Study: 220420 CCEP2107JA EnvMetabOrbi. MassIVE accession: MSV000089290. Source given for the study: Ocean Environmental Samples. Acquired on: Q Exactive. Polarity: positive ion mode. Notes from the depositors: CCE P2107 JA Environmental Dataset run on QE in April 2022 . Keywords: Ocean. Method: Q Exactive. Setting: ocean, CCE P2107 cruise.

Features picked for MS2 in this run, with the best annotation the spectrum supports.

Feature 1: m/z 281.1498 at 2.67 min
110.060 2 C6H8NO+
124.076 3 C7H10NO+
136.076 1 C8H10NO+
147.092 17 C9H11N2+
152.071 1 C8H10NO2+
162.092 1 C10H12NO+
163.087 1 C9H11N2O+
174.092 1 C11H12NO+
175.074 1
176.107 2 C11H14NO+
178.086 1 C10H12NO2+
190.086 2 C11H12NO2+ (loss of C3H9NO2)
192.102 2 C11H14NO2+ (loss of C3H7NO2)
218.081 1 C12H12NO3+ (loss of C2H9NO)
218.118 2 C13H16NO2+ (loss of CH5NO2)
219.116 2
220.098 1 C12H14NO3+ (loss of C2H7NO)
221.092 2 C11H13N2O3+ (loss of C3H8O)
221.131 1
235.108 4 C12H15N2O3+ (loss of C2H6O)
235.145 3 C13H19N2O2+ (loss of CH2O2)
236.091 2 C12H14NO4+ (loss of C2H7N)
236.129 2 C13H18NO3+ (loss of CH3NO)
237.124 2 C12H17N2O3+ (loss of C2H4O)
245.091 1
245.132 2
246.076 1
246.113 2 C14H16NO3+ (loss of H2O + NH3)
249.091 2
249.124 4 C13H17N2O3+ (loss of CH4O)
263.066 2
263.104 9
263.139 14 C14H19N2O3+ (loss of H2O)
264.087 2
264.124 6 C14H18NO4+ (loss of NH3)
281.150 100 C14H21N2O4+ (precursor)
Assignment: Ion formula C14H21N2O4+; adduct and structure open. (p = 0.91)

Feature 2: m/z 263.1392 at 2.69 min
104.053 2
111.044 2 C6H7O2+
116.071 2 C5H10NO2+
120.081 3 C8H10N+
127.039 7 C6H7O3+
144.081 4 C10H10N+
145.050 1
158.097 11 C11H12N+
159.092 1 C10H11N2+
169.050 1
174.091 4 C11H12NO+ (loss of C3H7NO2)
176.107 2 C11H14NO+ (loss of C3H5NO2)
185.108 2 C12H13N2+ (loss of C2H6O3)
198.079 2
200.107 1 C13H14NO+ (loss of CH5NO2)
201.103 2 C12H13N2O+ (loss of C2H6O2)
202.124 1
203.082 2 C11H11N2O2+ (loss of C3H8O)
203.118 1 C12H15N2O+ (loss of C2H4O2)
213.103 19 C13H13N2O+ (loss of CH6O2)
216.103 10 C13H14NO2+ (loss of CH5NO)
217.100 3
217.135 3
218.082 1 C12H12NO3+ (loss of C2H7N)
218.119 2
219.113 1 C12H15N2O2+ (loss of C2H4O)
219.149 1 C13H19N2O+ (loss of CO2)
228.097 1
230.105 2
231.113 14 C13H15N2O2+ (loss of CH4O)
235.144 1 C13H19N2O2+ (loss of CO)
245.092 6
245.129 27 C14H17N2O2+ (loss of H2O)
246.076 2
246.113 2 C14H16NO3+ (loss of NH3)
263.140 100 C14H19N2O3+ (precursor)
Assignment: Ion formula C14H19N2O3+; adduct and structure open. (p = 1.00)

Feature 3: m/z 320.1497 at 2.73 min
96.081 3 C6H10N+
193.085 2
202.123 7 C13H16NO+
202.159 5 C14H20N+
216.102 1
225.076 2
230.117 2
230.154 69 C15H20NO+ (loss of C2H2O4)
239.092 3 C12H15O5+ (loss of C5H7N)
240.139 5 C16H18NO+ (loss of CH4O4)
248.128 2
256.134 2
257.103 2
258.149 26 C16H20NO2+ (loss of CH2O3)
267.087 3
267.122 1
276.160 10 C16H22NO3+ (loss of CO2)
285.097 3
302.115 7 C17H18O5+•
302.144 3
303.136 2
320.150 100 C17H22NO5+ (precursor)
Assignment: C17H22NO5+; most likely C17H21NO5 as [M+H]+. No structure assigned. (p = 0.88)

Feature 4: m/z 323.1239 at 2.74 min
98.060 3
121.101 8
124.076 7 C7H10NO+
138.092 5 C8H12NO+
140.071 3
174.055 5 C10H8NO2+
188.108 3
207.138 6 C13H19O2+
216.102 4 C13H14NO2+
231.113 3
234.112 4
242.081 4
244.097 8 C14H14NO3+ (loss of CH5NO3)
245.095 5
246.076 3
249.125 3
259.073 9
259.111 6
260.092 7 C14H14NO4+ (loss of CH5NO2)
261.124 8 C14H17N2O3+ (loss of CH2O3)
262.108 3
263.104 7
263.139 3
273.124 4
277.118 13 C14H17N2O4+ (loss of CH2O2)
278.103 5 C14H16NO5+ (loss of CH3NO)
287.102 6 C15H15N2O4+ (loss of 2 H2O)
287.137 4
288.088 4
291.098 100 C14H15N2O5+ (loss of CH4O)
291.134 8
305.114 36 C15H17N2O5+ (loss of H2O)
305.150 18
306.099 8 C15H16NO6+ (loss of NH3)
306.139 9
323.124 65 C15H19N2O6+ (precursor)
Assignment: Ion formula probably C15H19N2O6+. (p = 0.53)

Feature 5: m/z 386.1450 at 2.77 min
85.029 16 C4H5O2+
99.044 17 C5H7O2+
111.044 20 C6H7O2+
173.097 13 C12H13O+
187.112 11 C13H15O+
189.091 13 C12H13O2+
201.091 14 C13H13O2+
213.091 15 C14H13O2+
215.107 21 C14H15O2+
217.087 17 C13H13O3+
219.101 11 C13H15O3+
231.103 15 C14H15O3+
241.086 12 C15H13O3+
241.123 12 C16H17O2+
243.102 16 C15H15O3+
245.081 17 C14H13O4+
245.118 13 C15H17O3+
259.097 28 C15H15O4+
259.133 11 C16H19O3+
261.113 16 C15H17O4+
269.118 15
277.108 19 C15H17O5+
287.092 43 C16H15O5+ (loss of CH9NO4)
287.128 24
305.103 62 C16H17O6+ (loss of CH7NO3)
305.139 23
315.087 21 C17H15O6+ (loss of H9NO3)
315.124 24
323.114 48
333.098 58 C17H17O7+ (loss of 2 H2O + NH3)
333.134 43
351.109 100 C17H19O8+ (loss of H2O + NH3)
351.146 46
368.132 20
369.117 58
369.156 21
Assignment: C17H24NO9+; most likely C17H20O9 as [M+NH4]+. No structure assigned. (p = 0.95)

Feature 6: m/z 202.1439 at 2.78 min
79.054 20 C6H7+
81.070 60 C6H9+
83.049 14 C5H7O+
84.045 8 C4H6NO+
85.065 8 C5H9O+
86.060 8 C4H8NO+
87.044 12 C4H7O2+
93.070 44 C7H9+
95.086 25 C7H11+
97.065 9 C6H9O+
100.076 13 C5H10NO+
105.070 9 C8H9+ (loss of C2H11NO3)
107.086 24 C8H11+ (loss of C2H9NO3)
109.101 16 C8H13+ (loss of C2H7NO3)
110.060 19 C6H8NO+ (loss of C4H12O2)
111.044 15 C6H7O2+ (loss of C4H13NO)
121.065 13 C8H9O+ (loss of C2H11NO2)
121.101 97
123.117 43 C9H15+ (loss of CH5NO3)
124.076 15 C7H10NO+ (loss of C3H10O2)
125.060 31 C7H9O2+ (loss of C3H11NO)
128.071 26 C6H10NO2+ (loss of C4H10O)
131.086 22
137.096 17 C9H13O+ (loss of CH7NO2)
139.112 14 C9H15O+ (loss of CH5NO2)
142.086 37 C7H12NO2+ (loss of C3H8O)
142.123 10 C8H16NO+ (loss of C2H4O2)
148.112 49 C10H14N+ (loss of 3 H2O)
149.096 64
152.071 21
166.123 61 C10H16NO+ (loss of 2 H2O)
167.107 35 C10H15O2+ (loss of H2O + NH3)
170.081 30
184.097 8
184.133 58 C10H18NO2+ (loss of H2O)
202.144 100 C10H20NO3+ (precursor)
Assignment: C10H20NO3+; most likely C10H19NO3 as [M+H]+. No structure assigned. (p = 0.91)

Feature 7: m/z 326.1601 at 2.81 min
80.050 7 C5H6N+
88.039 72 C3H6NO2+
95.086 11 C7H11+
124.076 6 C7H10NO+
126.055 7 C6H8NO2+
175.112 11 C12H15O+
180.088 9
186.076 6 C8H12NO4+
202.123 9 C13H16NO+
203.107 16 C13H15O2+
218.118 6 C13H16NO2+
220.097 7 C12H14NO3+
220.133 7 C13H18NO2+
230.117 6 C14H16NO2+ (loss of C2H8O4)
234.112 7 C13H16NO3+ (loss of C3H8O3)
246.112 6 C14H16NO3+ (loss of C2H8O3)
248.091 8
248.129 11 C14H18NO3+ (loss of C2H6O3)
262.108 13 C14H16NO4+ (loss of C2H8O2)
264.124 6 C14H18NO4+ (loss of C2H6O2)
266.101 7
266.140 12 C14H20NO4+ (loss of C2H4O2)
273.114 7
280.119 10 C14H18NO5+ (loss of C2H6O)
280.157 6
281.150 7
290.103 9
290.139 6 C16H20NO4+ (loss of 2 H2O)
291.092 9
291.127 15
308.114 28
308.150 18 C16H22NO5+ (loss of H2O)
308.187 8
309.103 13
309.142 38
326.161 100 C16H24NO6+ (precursor)
Assignment: Ion formula C16H24NO6+; adduct and structure open. (p = 0.91)

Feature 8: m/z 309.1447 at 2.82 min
124.076 5 C7H10NO+
133.101 4
138.091 4 C8H12NO+
162.091 3 C10H12NO+
168.065 3 C8H10NO3+
192.102 3 C11H14NO2+
202.123 3 C13H16NO+
203.105 3
204.102 4 C12H14NO2+
220.097 3 C12H14NO3+ (loss of C3H7NO2)
231.116 3
232.097 3 C13H14NO3+ (loss of C2H7NO2)
245.132 5
246.076 3 C13H12NO4+ (loss of C2H9NO)
246.113 7 C14H16NO3+ (loss of CH5NO2)
247.110 3
247.145 6 C14H19N2O2+ (loss of CH2O3)
248.127 3
249.124 4 C13H17N2O3+ (loss of C2H4O2)
259.108 3 C14H15N2O3+ (loss of CH6O2)
263.102 4 C13H15N2O4+ (loss of C2H6O)
263.139 9 C14H19N2O3+ (loss of CH2O2)
264.087 3 C13H14NO5+ (loss of C2H7N)
264.124 5 C14H18NO4+ (loss of CH3NO)
265.155 4 C14H21N2O3+ (loss of CO2)
273.087 4
273.123 8 C15H17N2O3+ (loss of 2 H2O)
274.107 5 C15H16NO4+ (loss of H2O + NH3)
277.083 3
277.118 7 C14H17N2O4+ (loss of CH4O)
291.098 20
291.134 34 C15H19N2O4+ (loss of H2O)
291.170 4
292.082 5
292.119 14 C15H18NO5+ (loss of NH3)
309.145 100 C15H21N2O5+ (precursor)
Assignment: Ion formula C15H21N2O5+; adduct and structure open. (p = 1.00)

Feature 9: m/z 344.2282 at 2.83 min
87.044 3
89.060 100 C4H9O2+
133.086 76
147.081 3
148.112 3
159.081 4
175.076 4
177.113 15 C8H17O4+
189.091 3
191.107 3
201.091 3
203.070 4
203.107 4
217.086 6
219.102 5
221.081 3
235.096 4
239.149 4
245.081 7
245.118 5
249.075 4
263.092 11
263.128 6
273.079 3
273.111 4
281.103 10
283.176 4 C12H27O7+ (loss of C2H7NO)
291.087 10
291.124 9
308.114 4
309.098 21
309.134 11
326.125 6
327.109 15
327.144 5
327.201 37 C14H31O8+ (loss of NH3)
Assignment: [M+NH4]+ of C14H30O8: heptaethylene glycol, OCCOCCOCCOCCOCCOCCOCCO, or an isomer much like it. (p = 0.90).
Ranked candidates for C14H30O8 [M+NH4]+: heptaethylene glycol, OCCOCCOCCOCCOCCOCCOCCO (0.15) | something else (0.85)

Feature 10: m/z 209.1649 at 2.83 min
82.065 15 C5H8N+
83.086 18 C6H11+
91.054 5 C7H7+
93.070 8 C7H9+
100.112 78 C6H14N+
107.049 4 C7H7O+
107.086 10 C8H11+
109.065 5 C7H9O+
110.060 13 C6H8NO+ (loss of C6H13N)
119.086 8 C9H11+ (loss of C3H10N2O)
121.065 9 C8H9O+ (loss of C4H12N2)
121.101 6
127.087 10 C6H11N2O+ (loss of C6H10)
131.086 14
135.055 6
135.081 9 C9H11O+ (loss of C3H10N2)
136.075 4 C8H10NO+ (loss of C4H11N)
139.087 23 C7H11N2O+ (loss of C5H10)
145.101 8
147.080 6
149.060 7
149.096 23
150.092 4 C9H12NO+ (loss of C3H9N)
163.075 8
163.087 6
163.111 8 C11H15O+ (loss of CH6N2)
164.071 4
164.107 52 C10H14NO+ (loss of C2H7N)
167.070 5
191.082 22
191.106 6
191.119 6
192.064 4
192.102 32
192.138 7 C12H18NO+ (loss of NH3)
209.165 100 C12H21N2O+ (precursor)
Assignment: Ion formula C12H21N2O+; adduct and structure open. (p = 0.96)

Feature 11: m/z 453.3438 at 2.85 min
100.112 31 C6H14N+
209.165 20 C12H21N2O+
227.176 100 C12H23N2O2+
Assignment: Ion formula C24H45N4O4+; adduct and structure open. (p = 0.91)

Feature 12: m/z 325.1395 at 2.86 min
108.081 9 C7H10N+
110.060 7 C6H8NO+
119.086 6 C9H11+
124.076 25 C7H10NO+
136.076 100 C8H10NO+
138.091 7 C8H12NO+
153.102 67 C8H13N2O+
155.070 14 C8H11O3+
173.096 12 C12H13O+
190.086 6 C11H12NO2+
190.123 9 C12H16NO+
218.118 27 C13H16NO2+
220.097 6 C12H14NO3+
234.112 7 C13H16NO3+ (loss of C2H5NO3)
244.097 9 C14H14NO3+ (loss of CH7NO3)
246.112 7 C14H16NO3+ (loss of CH5NO3)
247.107 7 C13H15N2O3+ (loss of C2H6O3)
247.146 6
250.144 11 C14H20NO3+ (loss of CHNO3)
261.123 17 C14H17N2O3+ (loss of CH2O2 + H2O)
262.107 25 C14H16NO4+ (loss of CH5NO2)
263.140 8 C14H19N2O3+ (loss of CH2O3)
264.123 8 C14H18NO4+ (loss of CH3NO2)
265.119 13 C13H17N2O4+ (loss of C2H4O2)
278.139 42
279.134 21 C14H19N2O4+ (loss of CH2O2)
280.117 17 C14H18NO5+ (loss of CH3NO)
289.117 15
290.103 13 C15H16NO5+ (loss of H2O + NH3)
293.114 19 C14H17N2O5+ (loss of CH4O)
307.092 7
307.129 65 C15H19N2O5+ (loss of H2O)
307.166 19
308.114 34
308.153 9
325.140 96 C15H21N2O6+ (precursor)
Assignment: Ion formula C15H21N2O6+; adduct and structure open. (p = 0.99)

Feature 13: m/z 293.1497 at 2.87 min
95.049 1 C6H7O+
110.060 1 C6H8NO+
124.076 3 C7H10NO+
130.086 2 C6H12NO2+
136.076 3 C8H10NO+
138.091 1 C8H12NO+
173.072 2 C10H9N2O+
184.097 2 C9H14NO3+
188.070 2 C11H10NO2+
206.119 5 C12H16NO2+ (loss of C3H5NO2)
215.081 2 C12H11N2O2+ (loss of C3H10O2)
215.120 2
216.067 2 C12H10NO3+ (loss of C3H11NO)
216.125 1
219.114 1 C12H15N2O2+ (loss of C3H6O2)
230.082 2 C13H12NO3+ (loss of C2H9NO)
230.118 3 C14H16NO2+ (loss of CH5NO2)
231.114 3 C13H15N2O2+ (loss of C2H6O2)
231.148 2
233.094 3
233.129 3 C13H17N2O2+ (loss of C2H4O2)
240.096 2
243.113 2 C14H15N2O2+ (loss of CH6O2)
247.112 3
247.145 5
248.128 3 C14H18NO3+ (loss of CH3NO)
249.161 2 C14H21N2O2+ (loss of CO2)
257.130 2 C15H17N2O2+ (loss of 2 H2O)
258.111 2
261.088 2
261.124 7 C14H17N2O3+ (loss of CH4O)
275.103 10
275.139 21 C15H19N2O3+ (loss of H2O)
276.088 2
276.124 6
293.150 100 C15H21N2O4+ (precursor)
Assignment: Ion formula C15H21N2O4+; adduct and structure open. (p = 1.00)

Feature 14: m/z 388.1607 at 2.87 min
175.075 12 C11H11O2+
189.091 15 C12H13O2+
201.091 16 C13H13O2+
203.107 13 C13H15O2+
215.107 17 C14H15O2+
217.087 15
219.102 17 C13H15O3+
229.086 15 C14H13O3+
233.081 17
233.117 12 C14H17O3+
243.102 26 C15H15O3+
245.118 17 C15H17O3+
247.096 17 C14H15O4+
261.077 17 C14H13O5+
261.112 27 C15H17O4+
271.097 25 C16H15O4+
275.092 19 C15H15O5+
279.088 14
279.120 13
289.071 17 C15H13O6+ (loss of C2H13NO3)
289.108 52 C16H17O5+ (loss of CH9NO4)
293.103 19 C15H17O6+ (loss of C2H9NO3)
307.082 37 C15H15O7+ (loss of C2H11NO2)
307.118 59 C16H19O6+ (loss of CH7NO3)
311.113 14 C15H19O7+ (loss of C2H7NO2)
317.102 42 C17H17O6+ (loss of H9NO3)
317.139 16
325.092 30 C15H17O8+ (loss of C2H9NO)
325.129 31 C16H21O7+ (loss of CH5NO2)
335.076 30
335.113 80 C17H19O7+ (loss of 2 H2O + NH3)
335.150 19
353.086 48
353.124 100 C17H21O8+ (loss of H2O + NH3)
371.096 20
371.135 46 C17H23O9+ (loss of NH3)
Assignment: C17H26NO9+; most likely C17H22O9 as [M+NH4]+. No structure assigned. (p = 0.99)

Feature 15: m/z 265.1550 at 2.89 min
124.076 1
166.086 1
176.107 1
177.103 1
202.123 1
203.119 3 C12H15N2O+ (loss of C2H6O2)
204.102 1
205.101 1
215.119 2
219.113 4 C12H15N2O2+ (loss of C2H6O)
219.150 18 C13H19N2O+ (loss of CH2O2)
220.097 3 C12H14NO3+ (loss of C2H7N)
221.130 1
229.135 2
233.093 2
233.128 3 C13H17N2O2+ (loss of CH4O)
237.124 3 C12H17N2O3+ (loss of C2H4)
247.108 11
247.144 62 C14H19N2O2+ (loss of H2O)
248.091 3
248.128 2
265.155 100 C14H21N2O3+ (precursor)
Assignment: Ion formula C14H21N2O3+; adduct and structure open. (p = 1.00)

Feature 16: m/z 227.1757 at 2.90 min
83.086 4
91.054 2
93.070 3
100.112 100 C6H14N+
105.070 2
107.086 4
119.086 2
121.065 4
121.101 3
131.086 4
135.081 3
145.101 3
149.060 4
149.096 8
163.075 3
163.112 2
167.070 5
167.107 11 C10H15O2+ (loss of C2H8N2)
181.086 5
182.118 2
191.107 3
209.081 3
209.116 3
209.165 35 C12H21N2O+ (loss of H2O)
210.112 3
227.175 54 C12H23N2O2+ (precursor)
Assignment: Ion formula C12H23N2O2+; adduct and structure open. (p = 1.00)

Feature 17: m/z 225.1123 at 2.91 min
79.055 5 C6H7+
81.070 5 C6H9+
91.054 23 C7H7+
93.070 12 C7H9+
95.049 7 C6H7O+
105.070 27 C8H9+
109.065 7 C7H9O+
119.086 61 C9H11+
121.065 9 C8H9O+
123.044 16 C7H7O2+
123.081 25 C8H11O+
124.076 6
133.101 36
137.060 6 C8H9O2+ (loss of C4H8O2)
137.096 14 C9H13O+ (loss of C3H4O3)
143.086 6 C11H11+ (loss of CH6O4)
147.081 39 C10H11O+ (loss of C2H6O3)
147.117 28 C11H15+ (loss of CH2O4)
151.076 14 C9H11O2+ (loss of C3H6O2)
151.112 33 C10H15O+ (loss of C2H2O3)
161.071 15
161.096 22 C11H13O+ (loss of CH2O2 + H2O)
163.112 14 C11H15O+ (loss of CH2O3)
164.071 6
165.055 8 C9H9O3+ (loss of C3H8O)
165.091 100 C10H13O2+ (loss of C2H4O2)
175.112 6
179.083 7
179.106 8 C11H15O2+ (loss of CH2O2)
180.102 5
181.076 15
183.102 20 C10H15O3+ (loss of C2H2O)
189.091 25 C12H13O2+ (loss of 2 H2O)
207.077 56
207.102 48 C12H15O3+ (loss of H2O)
208.097 6
Assignment: Ion formula C12H17O4+; adduct and structure open. (p = 1.00)

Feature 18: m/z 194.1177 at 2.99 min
79.053 1
105.070 1
107.049 1
120.080 1
134.060 2 C8H8NO+ (loss of C3H8O)
134.096 1
135.044 2 C8H7O2+ (loss of C3H9N)
148.076 3 C9H10NO+ (loss of C2H6O)
148.112 2 C10H14N+ (loss of CH2O2)
166.086 1
166.123 2 C10H16NO+ (loss of CO)
167.057 2
176.072 3
176.107 38 C11H14NO+ (loss of H2O)
177.055 1
192.102 2
194.118 100 C11H16NO2+ (precursor)
Assignment: C11H16NO2+; most likely C11H15NO2 as [M+H]+. No structure assigned. (p = 0.89)
